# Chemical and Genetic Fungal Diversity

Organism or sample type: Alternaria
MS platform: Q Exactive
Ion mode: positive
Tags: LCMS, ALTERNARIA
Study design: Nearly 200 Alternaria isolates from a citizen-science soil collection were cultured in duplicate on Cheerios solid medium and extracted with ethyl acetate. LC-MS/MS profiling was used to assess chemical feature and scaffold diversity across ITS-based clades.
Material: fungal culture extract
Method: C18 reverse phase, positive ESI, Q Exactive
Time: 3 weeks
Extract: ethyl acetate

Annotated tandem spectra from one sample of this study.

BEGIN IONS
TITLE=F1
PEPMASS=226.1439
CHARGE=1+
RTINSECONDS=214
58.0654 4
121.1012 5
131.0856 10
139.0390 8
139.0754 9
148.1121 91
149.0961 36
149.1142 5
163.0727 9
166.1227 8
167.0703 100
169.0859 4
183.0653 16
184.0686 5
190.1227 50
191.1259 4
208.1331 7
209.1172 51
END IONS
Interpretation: Composition C12H20NO3+; not identified further.

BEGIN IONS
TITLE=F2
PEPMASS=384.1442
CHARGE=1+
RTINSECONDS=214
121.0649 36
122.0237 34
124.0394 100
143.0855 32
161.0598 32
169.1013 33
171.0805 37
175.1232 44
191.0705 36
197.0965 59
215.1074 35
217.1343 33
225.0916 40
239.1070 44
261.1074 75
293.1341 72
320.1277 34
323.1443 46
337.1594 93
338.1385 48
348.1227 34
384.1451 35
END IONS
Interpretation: Assigned ions: 338.1385 C20H20NO4+, 197.0965 C14H13O+, 124.0394 C6H6NO2+. Composition C21H22NO6+; not identified further.

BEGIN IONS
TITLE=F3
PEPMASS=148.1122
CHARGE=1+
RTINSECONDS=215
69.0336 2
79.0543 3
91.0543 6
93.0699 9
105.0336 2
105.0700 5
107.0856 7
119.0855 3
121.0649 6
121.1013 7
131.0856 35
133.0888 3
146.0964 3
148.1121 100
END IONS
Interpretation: Composition C10H14N+; not identified further. Co-elutes with F1, which gives this ion as a fragment: possibly formed in the source.

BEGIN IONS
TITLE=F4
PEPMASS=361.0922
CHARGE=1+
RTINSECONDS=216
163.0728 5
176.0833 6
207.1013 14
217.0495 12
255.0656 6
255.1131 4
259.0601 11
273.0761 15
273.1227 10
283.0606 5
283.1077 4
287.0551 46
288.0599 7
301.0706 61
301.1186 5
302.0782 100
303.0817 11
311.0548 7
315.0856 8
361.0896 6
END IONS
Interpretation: Ion C18H17O8+, likely [M+H]+ of C18H16O8; structure open.

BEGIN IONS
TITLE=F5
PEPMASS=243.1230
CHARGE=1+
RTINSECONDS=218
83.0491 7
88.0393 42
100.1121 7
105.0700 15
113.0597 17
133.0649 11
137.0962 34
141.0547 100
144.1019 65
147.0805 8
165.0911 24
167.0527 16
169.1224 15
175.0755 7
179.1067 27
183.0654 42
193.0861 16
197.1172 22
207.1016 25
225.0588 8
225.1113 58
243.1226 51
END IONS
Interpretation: Ion C12H19O5+, likely [M+H]+ of C12H18O5; structure open.

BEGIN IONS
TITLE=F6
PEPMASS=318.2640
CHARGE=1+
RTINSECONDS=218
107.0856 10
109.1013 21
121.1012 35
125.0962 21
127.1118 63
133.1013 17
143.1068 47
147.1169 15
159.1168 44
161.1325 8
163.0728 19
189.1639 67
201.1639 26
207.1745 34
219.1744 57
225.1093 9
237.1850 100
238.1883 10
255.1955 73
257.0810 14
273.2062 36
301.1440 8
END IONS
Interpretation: Assigned ions: 255.1955 C15H27O3+, 237.1850 C15H25O2+, 189.1639 C14H21+. Ion C17H36NO4+, likely [M+NH4]+ of C17H32O4; structure open.

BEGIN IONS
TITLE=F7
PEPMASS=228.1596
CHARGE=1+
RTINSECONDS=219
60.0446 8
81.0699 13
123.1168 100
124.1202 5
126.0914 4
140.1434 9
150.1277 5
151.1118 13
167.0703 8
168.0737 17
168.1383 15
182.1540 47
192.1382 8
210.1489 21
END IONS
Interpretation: Ion C12H22NO3+, likely [M+H]+ of C12H21NO3; structure open.

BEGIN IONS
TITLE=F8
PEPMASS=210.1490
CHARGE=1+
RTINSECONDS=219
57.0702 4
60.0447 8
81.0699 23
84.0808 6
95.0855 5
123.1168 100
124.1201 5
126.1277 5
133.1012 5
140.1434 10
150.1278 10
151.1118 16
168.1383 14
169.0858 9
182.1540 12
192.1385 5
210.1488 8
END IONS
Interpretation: Composition C12H20NO2+; not identified further. May be an in-source fragment of F7.

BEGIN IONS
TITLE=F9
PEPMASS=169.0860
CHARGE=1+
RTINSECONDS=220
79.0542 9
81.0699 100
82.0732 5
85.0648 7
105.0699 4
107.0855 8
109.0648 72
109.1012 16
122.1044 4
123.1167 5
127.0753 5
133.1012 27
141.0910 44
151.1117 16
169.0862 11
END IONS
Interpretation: Composition C9H13O3+; not identified further.

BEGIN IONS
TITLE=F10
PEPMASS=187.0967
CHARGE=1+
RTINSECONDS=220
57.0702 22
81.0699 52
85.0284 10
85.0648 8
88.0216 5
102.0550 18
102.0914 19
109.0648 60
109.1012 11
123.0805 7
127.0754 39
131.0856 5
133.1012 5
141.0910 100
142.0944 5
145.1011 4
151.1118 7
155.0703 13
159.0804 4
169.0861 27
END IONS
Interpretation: Main product ions: 141.0910 C8H13O2+, 109.0648 C7H9O+. Ion C9H15O4+, likely [M+H]+ of C9H14O4; structure open.

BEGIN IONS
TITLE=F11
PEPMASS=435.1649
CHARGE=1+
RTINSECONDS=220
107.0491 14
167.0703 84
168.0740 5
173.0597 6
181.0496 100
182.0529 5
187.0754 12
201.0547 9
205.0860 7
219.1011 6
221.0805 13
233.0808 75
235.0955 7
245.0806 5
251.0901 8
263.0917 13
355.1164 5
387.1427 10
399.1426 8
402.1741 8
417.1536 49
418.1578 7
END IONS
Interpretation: Assigned ions: 417.1536 C22H25O8+, 233.0808 C13H13O4+, 221.0805 C12H13O4+, 181.0496 C9H9O4+, 167.0703 C9H11O3+, 107.0491 C7H7O+. Ion C22H27O9+, likely [M+H]+ of C22H26O9; structure open. Likely class: Furanoid lignans.
Candidates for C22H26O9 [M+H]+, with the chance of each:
Ciwujiatone, COc1cc(C(=O)C2COC(c3cc(OC)c(O)c(OC)c3)C2CO)cc(OC)c1O: 0.45
COc1cc(C2OCC3C2COC3(O)c2cc(OC)c(O)c(OC)c2)cc(OC)c1O (in silico): 0.03
none of these: 0.52

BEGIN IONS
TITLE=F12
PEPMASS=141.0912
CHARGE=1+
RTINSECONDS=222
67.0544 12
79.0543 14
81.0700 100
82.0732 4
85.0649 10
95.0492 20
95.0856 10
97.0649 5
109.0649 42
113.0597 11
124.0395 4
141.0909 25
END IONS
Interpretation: Composition C8H13O2+; not identified further. Possibly an in-source product of F9.

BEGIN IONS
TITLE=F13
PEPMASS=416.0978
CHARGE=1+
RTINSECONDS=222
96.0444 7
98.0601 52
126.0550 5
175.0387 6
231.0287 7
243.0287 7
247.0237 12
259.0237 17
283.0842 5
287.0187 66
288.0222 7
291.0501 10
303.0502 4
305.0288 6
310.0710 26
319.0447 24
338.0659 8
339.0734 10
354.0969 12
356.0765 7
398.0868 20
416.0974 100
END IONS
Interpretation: Assigned ions: 319.0447 C15H11O8+, 310.0710 C17H12NO5+, 98.0601 C5H8NO+. Composition C20H18NO9+; not identified further.

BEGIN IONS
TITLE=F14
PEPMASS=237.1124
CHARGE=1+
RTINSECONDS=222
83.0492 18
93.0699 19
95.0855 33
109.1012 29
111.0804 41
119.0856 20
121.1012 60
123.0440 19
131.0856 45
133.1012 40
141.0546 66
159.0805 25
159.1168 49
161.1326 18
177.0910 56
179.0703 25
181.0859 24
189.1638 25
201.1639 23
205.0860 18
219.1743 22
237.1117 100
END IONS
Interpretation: Composition C13H17O4+; not identified further.

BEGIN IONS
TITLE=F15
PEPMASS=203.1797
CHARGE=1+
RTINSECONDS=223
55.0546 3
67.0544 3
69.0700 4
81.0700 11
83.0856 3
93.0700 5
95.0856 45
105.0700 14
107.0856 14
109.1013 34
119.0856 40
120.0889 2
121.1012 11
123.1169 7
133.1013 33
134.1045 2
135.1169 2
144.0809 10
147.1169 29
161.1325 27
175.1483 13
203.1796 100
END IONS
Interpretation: Composition C15H23+; not identified further.

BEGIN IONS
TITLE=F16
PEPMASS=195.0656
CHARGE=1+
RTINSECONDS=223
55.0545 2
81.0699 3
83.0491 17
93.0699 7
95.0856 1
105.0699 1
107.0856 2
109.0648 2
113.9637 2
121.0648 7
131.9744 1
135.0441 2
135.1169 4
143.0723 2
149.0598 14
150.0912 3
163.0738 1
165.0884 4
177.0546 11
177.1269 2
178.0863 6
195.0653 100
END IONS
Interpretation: Composition C10H11O4+; not identified further.

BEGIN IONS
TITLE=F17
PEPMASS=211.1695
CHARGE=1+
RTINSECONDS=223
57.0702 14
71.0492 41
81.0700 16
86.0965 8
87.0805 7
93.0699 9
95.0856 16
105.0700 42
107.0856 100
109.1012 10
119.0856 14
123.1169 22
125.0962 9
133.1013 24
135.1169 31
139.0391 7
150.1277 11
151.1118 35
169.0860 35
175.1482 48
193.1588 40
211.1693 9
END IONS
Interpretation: Composition C13H23O2+; not identified further.

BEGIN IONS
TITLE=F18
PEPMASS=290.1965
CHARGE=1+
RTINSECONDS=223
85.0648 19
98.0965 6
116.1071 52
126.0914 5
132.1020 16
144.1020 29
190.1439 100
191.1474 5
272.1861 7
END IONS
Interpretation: Fragment formulas: 190.1439 C9H20NO3+, 116.1071 C6H14NO+. Ion C14H28NO5+, likely [M+H]+ of C14H27NO5; structure open. Likely class: Carboxylic acids and derivatives.

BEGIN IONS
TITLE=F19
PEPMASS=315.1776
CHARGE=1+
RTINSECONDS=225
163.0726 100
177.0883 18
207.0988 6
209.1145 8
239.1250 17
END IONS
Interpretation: Composition C12H23N6O4+; not identified further. Another ion of the same compound would help confirm this.

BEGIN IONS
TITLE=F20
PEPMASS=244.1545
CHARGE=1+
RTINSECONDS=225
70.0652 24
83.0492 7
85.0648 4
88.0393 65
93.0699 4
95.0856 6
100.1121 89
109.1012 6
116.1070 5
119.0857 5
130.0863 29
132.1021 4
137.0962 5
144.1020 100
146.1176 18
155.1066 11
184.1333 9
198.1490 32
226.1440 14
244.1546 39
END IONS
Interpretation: Composition C12H22NO4+; not identified further. Likely class: Carboxylic acids and derivatives.

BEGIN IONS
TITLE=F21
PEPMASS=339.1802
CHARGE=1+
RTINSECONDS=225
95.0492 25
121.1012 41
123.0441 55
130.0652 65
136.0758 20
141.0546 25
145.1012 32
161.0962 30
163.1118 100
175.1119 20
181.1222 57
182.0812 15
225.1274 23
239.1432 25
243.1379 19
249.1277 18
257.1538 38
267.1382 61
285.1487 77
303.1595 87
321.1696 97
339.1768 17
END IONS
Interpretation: Composition C18H27O6+; not identified further.

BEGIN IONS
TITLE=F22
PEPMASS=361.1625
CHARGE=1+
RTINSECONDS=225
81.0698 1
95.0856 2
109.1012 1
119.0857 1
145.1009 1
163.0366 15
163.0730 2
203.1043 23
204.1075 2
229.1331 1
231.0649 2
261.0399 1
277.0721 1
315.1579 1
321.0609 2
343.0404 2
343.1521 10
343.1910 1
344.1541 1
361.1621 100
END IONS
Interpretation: Ion C18H26NaO6+, likely [M+Na]+ of C18H26O6; structure open.

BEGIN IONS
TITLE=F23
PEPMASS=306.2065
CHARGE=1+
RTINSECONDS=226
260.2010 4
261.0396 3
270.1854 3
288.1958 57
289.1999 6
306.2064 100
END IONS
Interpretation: Assigned ions: 288.1958 C18H26NO2+, 270.1854 C18H24NO+, 260.2010 C17H26NO+. Composition C18H28NO3+; not identified further.

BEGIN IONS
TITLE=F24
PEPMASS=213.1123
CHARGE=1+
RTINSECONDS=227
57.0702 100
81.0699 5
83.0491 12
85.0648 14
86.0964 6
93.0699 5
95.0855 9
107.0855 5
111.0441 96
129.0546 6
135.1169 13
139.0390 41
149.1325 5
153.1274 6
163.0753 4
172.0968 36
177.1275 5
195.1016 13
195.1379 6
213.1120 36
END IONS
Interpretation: Fragments: 111.0441 C6H7O2+, 57.0702 C4H9+. Composition C11H17O4+; not identified further.

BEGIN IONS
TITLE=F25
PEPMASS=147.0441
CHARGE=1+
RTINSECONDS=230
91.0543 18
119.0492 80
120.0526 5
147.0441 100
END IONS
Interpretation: Composition C9H7O2+; not identified further.
